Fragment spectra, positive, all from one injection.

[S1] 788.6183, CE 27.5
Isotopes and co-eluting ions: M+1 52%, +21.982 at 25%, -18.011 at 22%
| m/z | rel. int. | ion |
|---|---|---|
| 86.097 | 6 | C5H12N+ |
| 184.074 | 100 | C5H15NO4P+ |
| 185.077 | 4 |  |
Call: Level 3: PC 36:1 | C44H86NO8P | [M+H]+. It comes off at 14.0 min.

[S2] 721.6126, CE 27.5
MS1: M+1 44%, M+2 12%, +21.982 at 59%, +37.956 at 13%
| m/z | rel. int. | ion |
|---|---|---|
| 71.050 | 4 | C4H7O+ |
| 83.050 | 8 | C5H7O+ |
| 96.964 | 5 |  |
| 98.985 | 100 | H4O4P+ |
| 101.060 | 8 | C5H9O2+ |
| 119.071 | 11 | C5H11O3+ |
| 159.042 | 35 | C3H12O5P+ |
| 184.074 | 2 |  |
| 217.048 | 8 | C5H14O7P+ |
Call: Best formula C41H85O7P as [M+H]+; not identified further. It comes off at 16.2 min.

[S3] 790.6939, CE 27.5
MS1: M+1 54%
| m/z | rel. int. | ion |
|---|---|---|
| 67.055 | 44 | C5H7+ |
| 71.086 | 43 | C5H11+ |
| 81.071 | 88 | C6H9+ |
| 83.086 | 59 | C6H11+ |
| 95.086 | 98 | C7H11+ |
| 96.964 | 42 |  |
| 97.102 | 38 | C7H13+ |
| 109.102 | 57 | C8H13+ |
| 123.117 | 41 | C9H15+ |
| 135.117 | 48 | C10H15+ |
| 184.074 | 100 | C9H12O4+• |
| 491.409 | 44 |  |
| 493.426 | 86 | C31H57O4+ |
| 519.442 | 62 | C33H59O4+ |
Call: Formula only (level 4): ion C49H92NO6+; adduct uncertain. It comes off at 17.5 min.

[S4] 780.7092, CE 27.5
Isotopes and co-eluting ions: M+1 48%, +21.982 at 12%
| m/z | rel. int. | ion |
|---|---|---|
| 57.071 | 74 | C4H9+ |
| 69.071 | 41 | C5H9+ |
| 71.086 | 59 | C5H11+ |
| 81.071 | 60 | C6H9+ |
| 83.086 | 48 | C6H11+ |
| 85.102 | 44 | C6H13+ |
| 95.086 | 100 | C7H11+ |
| 109.102 | 49 | C8H13+ |
| 121.102 | 36 | C9H13+ |
| 123.117 | 36 | C9H15+ |
| 507.443 | 54 | C32H59O4+ |
| 509.458 | 86 | C32H61O4+ |
| 521.458 | 52 | C33H61O4+ |
| 535.474 | 59 | C34H63O4+ |
Call: The ion is C48H94NO6+. Likely class: Glycerolipids. (p = 1.00). It comes off at 19.4 min.

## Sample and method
Organism: Homo sapiens
Instrument: Thermo Q Exactive Orbitrap
Sample: material: adipose tissue; extract: acetonitrile phase (polar lipids); clinical group: healthy; chromatography: Reversed phase; Thermo Accucore C18 (150 x 2.1mm,2.6um); extraction phase: ACN
Data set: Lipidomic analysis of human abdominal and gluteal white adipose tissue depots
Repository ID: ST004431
